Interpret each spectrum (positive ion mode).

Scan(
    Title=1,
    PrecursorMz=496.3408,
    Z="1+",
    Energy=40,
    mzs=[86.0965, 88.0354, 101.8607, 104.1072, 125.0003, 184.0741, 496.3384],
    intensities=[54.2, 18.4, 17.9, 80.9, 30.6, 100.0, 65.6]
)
Level 3: LPC 16:0 | C24H50NO7P | [M+H]+. The spectrum gives chain length, not branching or attachment site. Retention time: 407 s.
Annotated peaks: 496.3384 C24H51NO7P+ (precursor); 184.0741 C5H15NO4P+; 125.0003 C2H6O4P+; 104.1072 C5H14NO+; 86.0965 C5H12N+

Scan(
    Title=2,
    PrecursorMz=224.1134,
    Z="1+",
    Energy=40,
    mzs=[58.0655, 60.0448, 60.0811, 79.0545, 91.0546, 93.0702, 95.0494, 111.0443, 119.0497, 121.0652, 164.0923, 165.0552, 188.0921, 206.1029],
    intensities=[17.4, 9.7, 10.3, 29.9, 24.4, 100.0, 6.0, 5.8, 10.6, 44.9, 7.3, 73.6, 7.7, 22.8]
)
Ion C8H18NO6+, likely [M+H]+ of C8H17NO6; structure open. Likely class: Organooxygen compounds. Retention time: 396 s.
Ranked candidates for C8H17NO6 [M+H]+: N-(1,3,4,5,6-pentahydroxyhexan-2-yl)acetamide, CC(=O)NC(CO)C(O)C(O)C(O)CO (0.23); N-[(2S,3R,4R,5R)-2,3,4,5,6-pentahydroxyhexyl]acetamide, CC(=O)NCC(O)C(O)C(O)C(O)CO (0.11); CC(=O)NCC(O)OC(CO)C(O)CO (0.05); other (0.61)
Annotated peaks: 206.1029 C8H16NO5+; 188.0921 C8H14NO4+; 164.0923 C6H14NO4+; 111.0443 C6H7O2+; 95.0494 C6H7O+; 93.0702 C7H9+; 91.0546 C7H7+; 79.0545 C6H7+; 60.0811 C3H10N+; 60.0448 C2H6NO+; 58.0655 C3H8N+

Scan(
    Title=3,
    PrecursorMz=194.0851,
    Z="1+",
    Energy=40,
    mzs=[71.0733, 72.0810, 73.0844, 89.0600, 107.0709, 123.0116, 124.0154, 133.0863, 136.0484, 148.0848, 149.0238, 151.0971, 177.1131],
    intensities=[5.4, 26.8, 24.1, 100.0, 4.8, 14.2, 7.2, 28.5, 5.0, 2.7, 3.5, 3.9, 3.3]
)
Composition C7H16NO3S+; not identified further. Retention time: 402 s.
Annotated peaks: 133.0863 C6H13O3+; 123.0116 C3H7O3S+; 107.0709 C4H11O3+; 89.0600 C4H9O2+; 72.0810 C4H10N+

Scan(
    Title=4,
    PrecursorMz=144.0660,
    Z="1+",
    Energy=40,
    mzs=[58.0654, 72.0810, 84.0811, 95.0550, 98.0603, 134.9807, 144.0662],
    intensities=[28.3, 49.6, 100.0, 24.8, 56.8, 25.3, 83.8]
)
Composition C6H10NO3+; not identified further. Possibly formed in the source. Retention time: 401 s.
Annotated peaks: 144.0662 C6H10NO3+ (precursor); 98.0603 C5H8NO+; 72.0810 C4H10N+; 58.0654 C3H8N+

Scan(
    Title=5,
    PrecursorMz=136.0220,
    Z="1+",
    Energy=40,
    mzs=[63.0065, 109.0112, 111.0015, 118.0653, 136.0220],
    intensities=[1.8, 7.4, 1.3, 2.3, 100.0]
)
Composition C7H6NS+; not identified further. Retention time: 401 s.
Annotated peaks: 136.0220 C7H6NS+ (precursor); 109.0112 C6H5S+

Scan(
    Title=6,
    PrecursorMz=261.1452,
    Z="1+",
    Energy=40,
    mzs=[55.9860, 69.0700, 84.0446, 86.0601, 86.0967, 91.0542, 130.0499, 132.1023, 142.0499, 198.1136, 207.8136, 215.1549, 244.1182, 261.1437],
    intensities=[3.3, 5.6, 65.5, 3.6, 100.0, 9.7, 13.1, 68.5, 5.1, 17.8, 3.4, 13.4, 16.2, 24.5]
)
Neutral formula C11H20N2O5 ([M+H]+); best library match gamma-Glutamylleucine, SMILES CC(C)CC(NC(=O)CCC(N)C(=O)O)C(=O)O. Isomers are not excluded. Class: Organic acids and derivatives > Carboxylic acids and derivatives. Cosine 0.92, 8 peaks. Retention time: 403 s.
Annotated peaks: 261.1437 C11H21N2O5+ (precursor); 244.1182 C11H18NO5+; 198.1136 C10H16NO3+; 142.0499 C6H8NO3+; 132.1023 C6H14NO2+; 130.0499 C5H8NO3+; 86.0967 C5H12N+; 86.0601 C4H8NO+; 84.0446 C4H6NO+

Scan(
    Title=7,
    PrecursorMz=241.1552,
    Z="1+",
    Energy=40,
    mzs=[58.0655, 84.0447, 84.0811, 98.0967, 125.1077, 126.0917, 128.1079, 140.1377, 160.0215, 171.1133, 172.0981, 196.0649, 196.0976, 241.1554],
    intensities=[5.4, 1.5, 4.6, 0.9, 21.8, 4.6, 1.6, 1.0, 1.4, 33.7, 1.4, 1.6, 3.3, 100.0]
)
Best ion formula, uncertain: C12H21N2O3+. Retention time: 401 s.
Annotated peaks: 241.1554 C12H21N2O3+ (precursor); 196.0976 C10H14NO3+; 172.0981 C8H14NO3+; 171.1133 C8H15N2O2+; 128.1079 C7H14NO+; 126.0917 C7H12NO+; 125.1077 C7H13N2+; 84.0811 C5H10N+; 84.0447 C4H6NO+; 58.0655 C3H8N+

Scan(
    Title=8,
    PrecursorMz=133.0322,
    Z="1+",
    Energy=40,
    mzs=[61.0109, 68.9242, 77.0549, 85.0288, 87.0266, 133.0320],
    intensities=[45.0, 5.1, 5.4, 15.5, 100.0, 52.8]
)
Composition C5H9O2S+; not identified further. Retention time: 406 s.
Annotated peaks: 133.0320 C5H9O2S+ (precursor); 87.0266 C4H7S+; 85.0288 C4H5O2+; 61.0109 C2H5S+

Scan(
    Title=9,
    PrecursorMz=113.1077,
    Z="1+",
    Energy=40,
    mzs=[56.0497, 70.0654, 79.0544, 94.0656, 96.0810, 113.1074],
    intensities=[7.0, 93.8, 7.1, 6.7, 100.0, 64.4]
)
Composition C6H13N2+; not identified further. Retention time: 397 s.
Annotated peaks: 113.1074 C6H13N2+ (precursor); 96.0810 C6H10N+; 70.0654 C4H8N+; 56.0497 C3H6N+

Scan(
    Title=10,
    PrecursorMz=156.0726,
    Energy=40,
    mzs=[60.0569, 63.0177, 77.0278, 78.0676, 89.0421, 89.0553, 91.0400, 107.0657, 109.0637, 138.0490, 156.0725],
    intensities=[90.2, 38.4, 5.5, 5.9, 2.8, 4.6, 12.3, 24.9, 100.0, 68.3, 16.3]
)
No annotation. Retention time: 395 s.

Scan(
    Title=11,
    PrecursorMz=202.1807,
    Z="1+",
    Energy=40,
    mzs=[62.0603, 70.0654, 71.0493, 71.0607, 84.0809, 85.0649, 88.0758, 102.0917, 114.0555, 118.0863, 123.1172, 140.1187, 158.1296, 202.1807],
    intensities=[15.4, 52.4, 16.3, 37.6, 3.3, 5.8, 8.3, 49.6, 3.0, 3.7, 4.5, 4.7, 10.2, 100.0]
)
Composition C11H24NO2+; not identified further. Retention time: 397 s.
Annotated peaks: 202.1807 C11H24NO2+ (precursor); 123.1172 C9H15+; 118.0863 C5H12NO2+; 102.0917 C5H12NO+; 88.0758 C4H10NO+; 85.0649 C5H9O+; 84.0809 C5H10N+; 71.0493 C4H7O+; 70.0654 C4H8N+; 62.0603 C2H8NO+

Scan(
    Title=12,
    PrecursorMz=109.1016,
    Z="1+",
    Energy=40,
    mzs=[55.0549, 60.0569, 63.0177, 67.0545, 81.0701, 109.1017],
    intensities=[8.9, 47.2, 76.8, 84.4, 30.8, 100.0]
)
Composition C8H13+; not identified further. Retention time: 402 s.
Annotated peaks: 109.1017 C8H13+ (precursor); 81.0701 C6H9+; 67.0545 C5H7+; 55.0549 C4H7+

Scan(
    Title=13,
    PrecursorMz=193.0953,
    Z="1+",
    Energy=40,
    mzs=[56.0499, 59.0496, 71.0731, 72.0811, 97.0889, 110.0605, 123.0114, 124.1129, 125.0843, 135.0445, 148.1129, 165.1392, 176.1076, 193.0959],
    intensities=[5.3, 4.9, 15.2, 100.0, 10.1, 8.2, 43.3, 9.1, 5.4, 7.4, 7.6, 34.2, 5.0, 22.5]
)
Composition C8H14N2NaO2+; not identified further. Another ion of the same compound would help confirm this. Retention time: 401 s.
Annotated peaks: 193.0959 C8H14N2NaO2+ (precursor); 124.1129 C8H14N+; 110.0605 C6H8NO+; 72.0811 C4H10N+; 59.0496 C3H7O+; 56.0499 C3H6N+

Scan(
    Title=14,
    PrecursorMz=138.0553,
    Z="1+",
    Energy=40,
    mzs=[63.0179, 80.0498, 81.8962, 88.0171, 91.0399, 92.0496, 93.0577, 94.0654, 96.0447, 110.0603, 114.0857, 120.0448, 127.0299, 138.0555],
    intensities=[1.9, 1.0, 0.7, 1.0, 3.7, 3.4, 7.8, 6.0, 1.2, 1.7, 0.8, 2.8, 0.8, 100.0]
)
Composition C7H8NO2+; not identified further. Likely class: Pyridines and derivatives. Possibly formed in the source. Retention time: 407 s.
Annotated peaks: 138.0555 C7H8NO2+ (precursor); 120.0448 C7H6NO+; 110.0603 C6H8NO+; 96.0447 C5H6NO+; 94.0654 C6H8N+; 93.0577 C6H7N+•; 92.0496 C6H6N+; 80.0498 C5H6N+

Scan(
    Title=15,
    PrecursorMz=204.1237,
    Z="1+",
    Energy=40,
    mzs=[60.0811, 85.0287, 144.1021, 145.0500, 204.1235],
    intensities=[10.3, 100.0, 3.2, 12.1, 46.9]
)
Composition C9H18NO4+; not identified further. Likely class: Carboxylic acids and derivatives. Retention time: 397 s.
Annotated peaks: 204.1235 C9H18NO4+ (precursor); 145.0500 C6H9O4+; 85.0287 C4H5O2+; 60.0811 C3H10N+

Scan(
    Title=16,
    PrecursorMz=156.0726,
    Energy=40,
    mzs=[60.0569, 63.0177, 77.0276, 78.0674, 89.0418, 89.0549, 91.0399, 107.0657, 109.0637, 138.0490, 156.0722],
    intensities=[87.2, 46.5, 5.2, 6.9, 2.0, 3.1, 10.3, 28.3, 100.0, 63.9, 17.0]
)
No annotation. Retention time: 406 s.

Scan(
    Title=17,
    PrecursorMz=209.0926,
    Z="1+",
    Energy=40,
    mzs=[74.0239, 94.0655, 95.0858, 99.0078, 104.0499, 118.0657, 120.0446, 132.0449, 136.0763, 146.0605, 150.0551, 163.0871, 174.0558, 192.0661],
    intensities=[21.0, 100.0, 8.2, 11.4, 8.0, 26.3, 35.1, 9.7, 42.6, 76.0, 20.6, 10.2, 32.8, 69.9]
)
[M+H]+, C10H12N2O3, c1cccc(C(=O)CC(N)C(=O)O)c1N, Kynurenine [level 2] A positional isomer or stereoisomer could give the same spectrum. Class: Organooxygen compounds. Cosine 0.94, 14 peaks. Retention time: 400 s.
Annotated peaks: 192.0661 C10H10NO3+; 174.0558 C10H8NO2+; 163.0871 C9H11N2O+; 150.0551 C8H8NO2+; 146.0605 C9H8NO+; 136.0763 C8H10NO+ (piece *CC(=O)c1ccccc1N); 132.0449 C8H6NO+; 120.0446 C7H6NO+ (piece *C(=O)c1ccccc1N); 118.0657 C8H8N+; 104.0499 C7H6N+; 99.0078 C4H3O3+; 94.0655 C6H8N+ (piece *c1ccccc1N); 74.0239 C2H4NO2+

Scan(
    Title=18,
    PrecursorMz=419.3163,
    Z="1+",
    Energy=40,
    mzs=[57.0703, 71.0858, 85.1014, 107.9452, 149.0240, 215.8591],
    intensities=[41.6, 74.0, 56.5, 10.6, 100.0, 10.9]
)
Composition C26H43O4+; not identified further. Likely class: Benzene and substituted derivatives. Retention time: 400 s.
Annotated peaks: 149.0240 C8H5O3+; 85.1014 C6H13+; 71.0858 C5H11+; 57.0703 C4H9+

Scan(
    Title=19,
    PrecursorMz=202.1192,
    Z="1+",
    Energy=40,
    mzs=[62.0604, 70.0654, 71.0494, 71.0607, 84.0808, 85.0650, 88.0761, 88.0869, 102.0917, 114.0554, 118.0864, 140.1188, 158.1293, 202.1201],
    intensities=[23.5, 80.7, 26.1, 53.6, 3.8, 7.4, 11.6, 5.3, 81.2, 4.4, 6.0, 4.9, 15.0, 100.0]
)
Composition C8H16N3O3+; not identified further. Retention time: 394 s.
Annotated peaks: 202.1201 C8H16N3O3+ (precursor); 158.1293 C7H16N3O+; 140.1188 C7H14N3+; 118.0864 C5H12NO2+; 114.0554 C5H8NO2+; 102.0917 C5H12NO+; 88.0869 C3H10N3+; 88.0761 C4H10NO+; 85.0650 C5H9O+; 84.0808 C5H10N+; 71.0607 C3H7N2+; 71.0494 C4H7O+; 70.0654 C4H8N+; 62.0604 C2H8NO+

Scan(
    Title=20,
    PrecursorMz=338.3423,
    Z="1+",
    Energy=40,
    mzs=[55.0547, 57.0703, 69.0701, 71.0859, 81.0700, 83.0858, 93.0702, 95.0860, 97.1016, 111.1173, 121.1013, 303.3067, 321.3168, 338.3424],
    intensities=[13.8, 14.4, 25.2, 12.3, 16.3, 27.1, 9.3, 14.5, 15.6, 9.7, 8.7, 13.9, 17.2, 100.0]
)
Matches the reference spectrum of FA 22:1 amide: C22H43NO, ion [M+H]+. The chain is known only by its carbons and double bonds. Belongs to fatty acid amide. Retention time: 399 s.
Annotated peaks: 338.3424 C22H44NO+ (precursor); 321.3168 C22H41O+; 121.1013 C9H13+; 111.1173 C8H15+; 97.1016 C7H13+; 95.0860 C7H11+; 93.0702 C7H9+; 83.0858 C6H11+; 81.0700 C6H9+; 71.0859 C5H11+; 69.0701 C5H9+; 57.0703 C4H9+; 55.0547 C4H7+

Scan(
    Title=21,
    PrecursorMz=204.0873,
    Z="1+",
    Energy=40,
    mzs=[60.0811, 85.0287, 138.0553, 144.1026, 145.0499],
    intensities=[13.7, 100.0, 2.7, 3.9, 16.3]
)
Composition C8H14NO5+; not identified further. Retention time: 398 s.
Annotated peaks: 145.0499 C6H9O4+; 85.0287 C4H5O2+; 60.0811 C3H10N+

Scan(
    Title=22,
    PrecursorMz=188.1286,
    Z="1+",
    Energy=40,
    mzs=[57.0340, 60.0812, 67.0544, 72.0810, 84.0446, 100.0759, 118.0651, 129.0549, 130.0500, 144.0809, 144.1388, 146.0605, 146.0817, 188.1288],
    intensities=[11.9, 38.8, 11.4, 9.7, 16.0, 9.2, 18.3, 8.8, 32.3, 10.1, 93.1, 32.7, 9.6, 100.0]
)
Composition C9H18NO3+; not identified further. Retention time: 400 s.
Annotated peaks: 188.1288 C9H18NO3+ (precursor); 146.0817 C6H12NO3+; 144.1388 C8H18NO+; 130.0500 C5H8NO3+; 129.0549 C6H9O3+; 118.0651 C8H8N+; 100.0759 C5H10NO+; 84.0446 C4H6NO+; 72.0810 C4H10N+; 67.0544 C5H7+; 60.0812 C3H10N+; 57.0340 C3H5O+

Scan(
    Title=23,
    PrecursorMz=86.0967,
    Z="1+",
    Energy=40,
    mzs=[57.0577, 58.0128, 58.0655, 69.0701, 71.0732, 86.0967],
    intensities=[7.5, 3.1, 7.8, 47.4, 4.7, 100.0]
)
Composition C5H12N+; not identified further. Possibly formed in the source. Retention time: 407 s.
Annotated peaks: 86.0967 C5H12N+ (precursor); 69.0701 C5H9+; 58.0655 C3H8N+

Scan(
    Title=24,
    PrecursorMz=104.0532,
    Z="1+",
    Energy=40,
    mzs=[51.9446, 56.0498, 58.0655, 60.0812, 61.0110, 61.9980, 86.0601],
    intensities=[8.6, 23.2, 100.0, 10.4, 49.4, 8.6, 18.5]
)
Ion C4H10NS+, likely [M+H]+ of C4H9NS; structure open. Retention time: 398 s.
Ranked candidates for C4H9NS [M+H]+: CSCCC=N (in silico) (0.15); 1-(methylsulfanylmethyl)aziridine, CSCN1CC1 (0.08); N-(methylsulfanylmethyl)ethenamine, C=CNCSC (0.07); other (0.70)
Annotated peaks: 61.0110 C2H5S+; 60.0812 C3H10N+; 58.0655 C3H8N+; 56.0498 C3H6N+

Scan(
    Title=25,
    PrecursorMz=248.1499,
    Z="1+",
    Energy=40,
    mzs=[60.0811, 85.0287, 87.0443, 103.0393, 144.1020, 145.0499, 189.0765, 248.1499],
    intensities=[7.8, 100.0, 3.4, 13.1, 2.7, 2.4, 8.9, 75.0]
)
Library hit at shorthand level: CAR 4:0;O | C11H21NO5 | [M+H]+. Class: acylcarnitine. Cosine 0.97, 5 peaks. Retention time: 399 s.
Annotated peaks: 248.1499 C11H22NO5+ (precursor); 189.0765 C8H13O5+; 144.1020 C7H14NO2+; 103.0393 C4H7O3+; 85.0287 C4H5O2+; 60.0811 C3H10N+

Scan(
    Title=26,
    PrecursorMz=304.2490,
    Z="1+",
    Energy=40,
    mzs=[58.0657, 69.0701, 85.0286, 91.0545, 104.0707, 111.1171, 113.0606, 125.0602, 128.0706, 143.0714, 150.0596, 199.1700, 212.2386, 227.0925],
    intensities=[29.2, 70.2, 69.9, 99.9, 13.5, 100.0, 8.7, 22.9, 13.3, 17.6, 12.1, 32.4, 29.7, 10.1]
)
Composition C16H34NO4+; not identified further. Retention time: 403 s.
Annotated peaks: 212.2386 C14H30N+; 199.1700 C12H23O2+; 143.0714 C7H11O3+; 125.0602 C7H9O2+; 113.0606 C6H9O2+; 111.1171 C8H15+; 91.0545 C7H7+; 85.0286 C4H5O2+; 69.0701 C5H9+

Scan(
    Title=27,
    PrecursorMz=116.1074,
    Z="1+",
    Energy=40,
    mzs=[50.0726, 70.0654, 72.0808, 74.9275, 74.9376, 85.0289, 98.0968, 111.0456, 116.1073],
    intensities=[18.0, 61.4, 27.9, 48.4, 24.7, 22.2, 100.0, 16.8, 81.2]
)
Composition C6H14NO+; not identified further. Retention time: 398 s.
Annotated peaks: 116.1073 C6H14NO+ (precursor); 98.0968 C6H12N+; 72.0808 C4H10N+; 70.0654 C4H8N+

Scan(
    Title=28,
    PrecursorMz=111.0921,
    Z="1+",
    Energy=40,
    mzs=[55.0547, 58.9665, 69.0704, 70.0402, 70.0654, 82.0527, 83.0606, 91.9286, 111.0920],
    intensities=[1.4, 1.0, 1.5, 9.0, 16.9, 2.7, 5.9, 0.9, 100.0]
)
Composition C6H11N2+; not identified further. Retention time: 398 s.
Annotated peaks: 111.0920 C6H11N2+ (precursor); 83.0606 C4H7N2+; 70.0654 C4H8N+; 69.0704 C5H9+; 55.0547 C4H7+

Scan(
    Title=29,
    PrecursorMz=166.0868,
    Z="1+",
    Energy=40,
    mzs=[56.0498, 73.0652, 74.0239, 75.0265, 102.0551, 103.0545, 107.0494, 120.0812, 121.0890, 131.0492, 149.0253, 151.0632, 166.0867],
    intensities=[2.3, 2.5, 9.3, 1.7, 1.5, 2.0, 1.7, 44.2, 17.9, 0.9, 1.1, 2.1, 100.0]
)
Composition C9H12NO2+; not identified further. Likely class: Carboxylic acids and derivatives. Retention time: 403 s.
Annotated peaks: 166.0867 C9H12NO2+ (precursor); 121.0890 C8H11N+•; 120.0812 C8H10N+; 103.0545 C8H7+; 74.0239 C2H4NO2+; 73.0652 C4H9O+; 56.0498 C3H6N+

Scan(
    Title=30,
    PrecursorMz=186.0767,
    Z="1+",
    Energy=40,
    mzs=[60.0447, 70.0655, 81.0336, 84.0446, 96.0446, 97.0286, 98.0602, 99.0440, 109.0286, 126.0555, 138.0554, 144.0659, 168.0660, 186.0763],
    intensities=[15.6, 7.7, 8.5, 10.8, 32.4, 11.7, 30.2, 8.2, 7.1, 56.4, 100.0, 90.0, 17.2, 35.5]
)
Composition C8H12NO4+; not identified further. Likely class: Organooxygen compounds. Retention time: 401 s.
Annotated peaks: 186.0763 C8H12NO4+ (precursor); 168.0660 C8H10NO3+; 144.0659 C6H10NO3+; 138.0554 C7H8NO2+; 126.0555 C6H8NO2+; 109.0286 C6H5O2+; 99.0440 C5H7O2+; 98.0602 C5H8NO+; 97.0286 C5H5O2+; 96.0446 C5H6NO+; 84.0446 C4H6NO+; 81.0336 C5H5O+; 70.0655 C4H8N+; 60.0447 C2H6NO+

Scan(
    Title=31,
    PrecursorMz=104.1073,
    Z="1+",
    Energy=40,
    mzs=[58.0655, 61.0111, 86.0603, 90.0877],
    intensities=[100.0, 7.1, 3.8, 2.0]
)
Composition C5H14NO+; not identified further. Possibly formed in the source. Retention time: 404 s.
Annotated peaks: 58.0655 C3H8N+

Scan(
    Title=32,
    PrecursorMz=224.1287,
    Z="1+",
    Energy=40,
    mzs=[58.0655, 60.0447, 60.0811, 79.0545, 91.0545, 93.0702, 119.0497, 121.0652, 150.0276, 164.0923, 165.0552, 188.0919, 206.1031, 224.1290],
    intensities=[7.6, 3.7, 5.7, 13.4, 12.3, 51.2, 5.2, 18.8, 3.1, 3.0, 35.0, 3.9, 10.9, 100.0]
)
Composition C12H18NO3+; not identified further. Retention time: 395 s.
Ranked candidates for C12H18NO3 [M]+: tyrosine betaine, C[N+](C)(C)C(Cc1ccc(O)cc1)C(=O)O (0.10); C[N+](C)(C)CC(OC(=O)O)c1ccccc1 (in silico) (0.05); other (0.85)
Annotated peaks: 224.1290 C12H18NO3+ (precursor); 165.0552 C9H9O3+; 121.0652 C8H9O+; 119.0497 C8H7O+; 93.0702 C7H9+; 91.0545 C7H7+; 79.0545 C6H7+; 60.0811 C3H10N+; 60.0447 C2H6NO+; 58.0655 C3H8N+

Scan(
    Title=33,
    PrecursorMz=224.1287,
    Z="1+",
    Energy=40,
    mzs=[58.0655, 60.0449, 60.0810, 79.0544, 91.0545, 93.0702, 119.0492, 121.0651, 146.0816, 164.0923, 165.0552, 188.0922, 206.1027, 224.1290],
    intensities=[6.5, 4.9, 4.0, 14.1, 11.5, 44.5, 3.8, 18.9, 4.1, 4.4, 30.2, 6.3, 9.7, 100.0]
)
Composition C12H18NO3+; not identified further. Retention time: 406 s.
Ranked candidates for C12H18NO3 [M]+: tyrosine betaine, C[N+](C)(C)C(Cc1ccc(O)cc1)C(=O)O (0.10); C[N+](C)(C)CC(OC(=O)O)c1ccccc1 (in silico) (0.05); other (0.85)
Annotated peaks: 224.1290 C12H18NO3+ (precursor); 165.0552 C9H9O3+; 146.0816 C6H12NO3+; 121.0651 C8H9O+; 119.0492 C8H7O+; 93.0702 C7H9+; 91.0545 C7H7+; 79.0544 C6H7+; 60.0810 C3H10N+; 60.0449 C2H6NO+; 58.0655 C3H8N+

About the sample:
MS platform: Thermo Q Exactive HF-X Orbitrap
Study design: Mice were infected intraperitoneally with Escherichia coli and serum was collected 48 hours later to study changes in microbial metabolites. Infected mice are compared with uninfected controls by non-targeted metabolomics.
Sample: run type: pooled QC; method: positive ion data-dependent MS/MS; chromatography: HILIC; SeQuant ZIC- pHILIC (150 x 2.1mm,5um); material: Blood (serum)
Project: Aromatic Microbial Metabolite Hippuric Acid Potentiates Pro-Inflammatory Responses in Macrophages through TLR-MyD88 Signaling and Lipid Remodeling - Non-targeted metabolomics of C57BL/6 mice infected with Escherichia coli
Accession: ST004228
